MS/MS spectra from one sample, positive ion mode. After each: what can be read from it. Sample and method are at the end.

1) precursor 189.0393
171.065  4% / 171.029  3% / 165.021  3% / 161.071  35% / 157.049  19% / 157.013  21% <C6H5O5+ (CH4O lost)> / 143.034  6% <C6H7O4+ (CH2O2 lost)> / 139.039  9% / 139.003  78% / 129.055  100% / 129.018  9% <C5H5O4+ (C2H4O2 lost)> / 125.023  11% <C6H5O3+ (CH2O2 + H2O lost)> / 120.044  4% / 119.034  6% <C4H7O4+ (C3H2O2 lost)> / 115.039  90% <C5H7O3+ (C2H2O3 lost)> / 111.044  74% <C6H7O2+ (CH2O4 lost)> / 111.008  41% <C5H3O3+ (C2H6O3 lost)> / 101.060  90% <C5H9O2+ (C2O4 lost)> / 101.024  16% <C4H5O3+ (C3H4O3 lost)> / 99.044  5% <C5H7O2+ (C2H2O4 lost)> / 97.029  76% <C5H5O2+ (C2H4O4 lost)> / 87.045  30% <C4H7O2+> / 86.097  9% / 85.029  9% <C4H5O2+> / 83.013  4% <C4H3O2+> / 81.034  3% / 73.029  8% <C3H5O2+> / 71.050  5% <C4H7O+>.
Annotation: The ion is C7H9O6+. Retention 7.4 min.

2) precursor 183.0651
183.064  14% <precursor> / 165.054  12% <C9H9O3+ (H2O lost)> / 155.070  4% / 141.055  80% <C7H9O3+ (C2H2O lost)> / 140.071  15% / 137.060  30% <C8H9O2+ (CH2O2 lost)> / 125.023  100% <C6H5O3+ (C3H6O lost)> / 123.044  21% <C7H7O2+ (C2H4O2 lost)> / 121.084  5% / 113.060  30% <C6H9O2+ (C3H2O2 lost)> / 109.065  9% <C7H9O+ (C2H2O3 lost)> / 95.050  27% <C6H7O+ (C3H4O3 lost)> / 85.029  5% <C4H5O2+ (C5H6O2 lost)> / 81.070  4% / 81.034  9% <C5H5O+> / 80.050  26%.
Annotation: The ion is C9H11O4+. Retention 7.4 min.

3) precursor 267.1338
267.135  4% <precursor> / 136.076  100% <C8H10NO+> / 119.049  13% <C8H7O+> / 104.071  4% / 91.055  12% <C7H7+>.
Annotation: Ion C13H19N2O4+, likely [M+H]+ of C13H18N2O4; structure open. Likely class: Carboxylic acids and derivatives. Retention 7.1 min.
Structure candidates for C13H18N2O4 [M+H]+, most likely first: CCOC(=O)CNC(=O)C(N)Cc1ccc(O)cc1 (0.17); something else (0.83)

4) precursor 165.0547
165.054  60% <precursor> / 147.044  41% <C9H7O2+ (H2O lost)> / 137.096  6% / 137.060  100% <C8H9O2+ (CO lost)> / 137.035  6% / 137.025  5% / 135.044  12% / 133.029  7% / 123.044  45% <C7H7O2+ (C2H2O lost)> / 121.065  14% / 119.086  11% / 119.049  45% <C8H7O+ (CH2O2 lost)> / 119.024  7% / 109.102  5% / 109.065  49% <C7H9O+ (C2O2 lost)> / 109.029  9% / 107.050  12% <C7H7O+ (C2H2O2 lost)> / 105.070  9% / 105.034  7% <C7H5O+ (C2H4O2 lost)> / 101.060  16% / 96.996  6% / 95.050  51% <C6H7O+ (C3H2O2 lost)> / 93.070  11% <C7H9+ (C2O3 lost)> / 91.055  51% <C7H7+ (C2H2O3 lost)> / 84.960  11% / 81.071  28% <C6H9+ (C3O3 lost)> / 81.034  10% / 79.055  17% <C6H7+ (C3H2O3 lost)>.
Annotation: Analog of Hydroxyphenyllactic acid (O=C(O)C(O)Cc1ccc(O)cc1); mass difference -18.0106, -H2O. 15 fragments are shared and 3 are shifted. Ion formula C9H9O3+. The link is tentative. Retention 7.2 min.

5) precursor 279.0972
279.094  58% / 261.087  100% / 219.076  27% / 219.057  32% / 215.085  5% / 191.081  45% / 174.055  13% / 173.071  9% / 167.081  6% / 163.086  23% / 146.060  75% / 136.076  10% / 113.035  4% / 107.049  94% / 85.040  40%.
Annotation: Not annotated. Retention 7.4 min.

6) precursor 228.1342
211.108  100% <C10H15N2O3+ (NH3 lost)> / 210.095  11% / 182.101  8% / 169.097  60% <C8H13N2O2+ (C2H5NO lost)> / 141.102  46% <C7H13N2O+ (C3H5NO2 lost)> / 113.108  27% <C6H13N2+> / 113.035  30% <C4H5N2O2+> / 85.040  26% <C3H5N2O+> / 84.045  4% <C4H6NO+> / 71.069  5% / 70.066  9% <C4H8N+>.
Annotation: Ion C10H18N3O3+, likely [M+H]+ of C10H17N3O3; structure open. Retention 7.1 min.
Structure candidates for C10H17N3O3 [M+H]+, most likely first: Cordycedipeptide A, CCC(C)C1NC(=O)C(CC(N)=O)NC1=O (0.39); CC(C)CC1NC(=O)C(CC(N)=O)NC1=O (0.20); something else (0.41)

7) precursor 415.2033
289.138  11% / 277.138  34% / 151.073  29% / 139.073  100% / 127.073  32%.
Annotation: Unknown. Retention 7.2 min.

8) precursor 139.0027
139.003  7% <precursor> / 129.018  10% / 111.044  3% / 111.008  100% <C5H3O3+ (CO lost)> / 97.051  6%.
Annotation: The ion is C6H3O4+. Retention 7.2 min.
Structure candidates, most likely first: Aconitic acid, O=C(O)C=C(CC(=O)O)C(=O)O as [M+H-2H2O]+ (0.11); 2-hydroxy-6-oxopyran-4-carboxylic acid, O=C(O)c1cc(O)oc(=O)c1 as [M+H-H2O]+ (0.10); 2,5-Furandicarboxylic acid, O=C(O)c1ccc(C(=O)O)o1 as [M+H-H2O]+ (0.06); 2-(2,5-dioxofuran-3-yl)acetic acid, O=C(O)CC1=CC(=O)OC1=O as [M+H-H2O]+ (0.04); something else (0.69)

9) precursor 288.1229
288.123  100% <precursor> / 270.112  36% <C16H16NO3+ (H2O lost)> / 252.103  3% <C16H14NO2+ (2 H2O lost)> / 242.117  2% <C15H16NO2+ (CH2O2 lost)> / 228.102  12% <C14H14NO2+ (C2H4O2 lost)> / 226.086  3% <C14H12NO2+ (C2H6O2 lost)> / 224.107  3% <C15H14NO+ (CH2O2 + H2O lost)> / 210.091  10% <C14H12NO+ (C2H6O3 lost)> / 200.107  3% <C13H14NO+ (C3H4O3 lost)> / 190.086  3% <C11H12NO2+ (C5H6O2 lost)> / 188.071  4% <C11H10NO2+> / 184.076  2% <C12H10NO+> / 182.096  3% <C13H12N+> / 160.076  3% <C10H10NO+> / 148.076  7% <C9H10NO+> / 147.080  6% <C10H11O+> / 145.065  8% <C10H9O+> / 138.055  8% <C7H8NO2+> / 134.060  3% <C8H8NO+> / 117.070  2% <C9H9+> / 115.054  2% <C9H7+> / 111.044  6% <C6H7O2+> / 107.049  3% <C7H7O+> / 105.070  4% <C8H9+> / 95.050  9% <C6H7O+> / 91.055  3% <C7H7+> / 83.050  5% <C5H7O+> / 81.034  4% <C5H5O+>.
Annotation: The ion is C16H18NO4+. Retention 7.5 min.

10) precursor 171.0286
157.013  13% <C6H5O5+ (CH2 lost)> / 139.003  100% / 129.102  7% / 129.018  17% <C5H5O4+ (C2H2O lost)> / 125.023  7% <C6H5O3+ (CH2O2 lost)> / 111.044  6% / 111.008  88% <C5H3O3+ (C2H4O2 lost)> / 84.081  3%.
Annotation: The ion is C7H7O5+. Retention 7.4 min.

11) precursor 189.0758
189.077  13% <precursor> / 171.065  3% / 161.071  13% / 157.049  15% <C7H9O4+ (CH4O lost)> / 157.013  7% / 139.039  8% <C7H7O3+ (CH6O2 lost)> / 139.003  28% / 129.055  100% <C6H9O3+ (C2H4O2 lost)> / 129.018  3% / 125.023  9% <C6H5O3+ (C2H8O2 lost)> / 115.039  35% <C5H7O3+ (C3H6O2 lost)> / 111.044  75% <C6H7O2+ (C2H6O3 lost)> / 111.008  15% <C5H3O3+ (C3H10O2 lost)> / 101.060  99% <C5H9O2+ (C3H4O3 lost)> / 101.024  6% <C4H5O3+ (C4H8O2 lost)> / 97.029  77% <C5H5O2+ (C3H8O3 lost)> / 87.045  11% <C4H7O2+> / 83.013  4% <C4H3O2+> / 81.034  4%.
Annotation: The ion is C8H13O5+. Retention 7.3 min.

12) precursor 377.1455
360.119  100% <C17H18N3O6+ (NH3 lost)> / 334.139  7% <C16H20N3O5+ (HNCO lost)> / 300.098  13% <C15H14N3O4+ (C2H7NO2 lost)> / 299.090  5% / 282.087  8% <C15H12N3O3+ (C2H9NO3 lost)> / 274.119  4% <C14H16N3O3+> / 273.111  4% / 260.079  9% / 257.092  5% <C14H13N2O3+> / 239.081  6% <C14H11N2O2+> / 229.097  39% <C13H13N2O2+> / 228.090  13% <C13H12N2O2+•> / 183.092  7% <C12H11N2+> / 175.087  11% <C10H11N2O+>.
Annotation: The ion is C17H21N4O6+. Retention 7.3 min.

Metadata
Acquired on: Q Exactive
Extract: methanol
Run type: medium control
Data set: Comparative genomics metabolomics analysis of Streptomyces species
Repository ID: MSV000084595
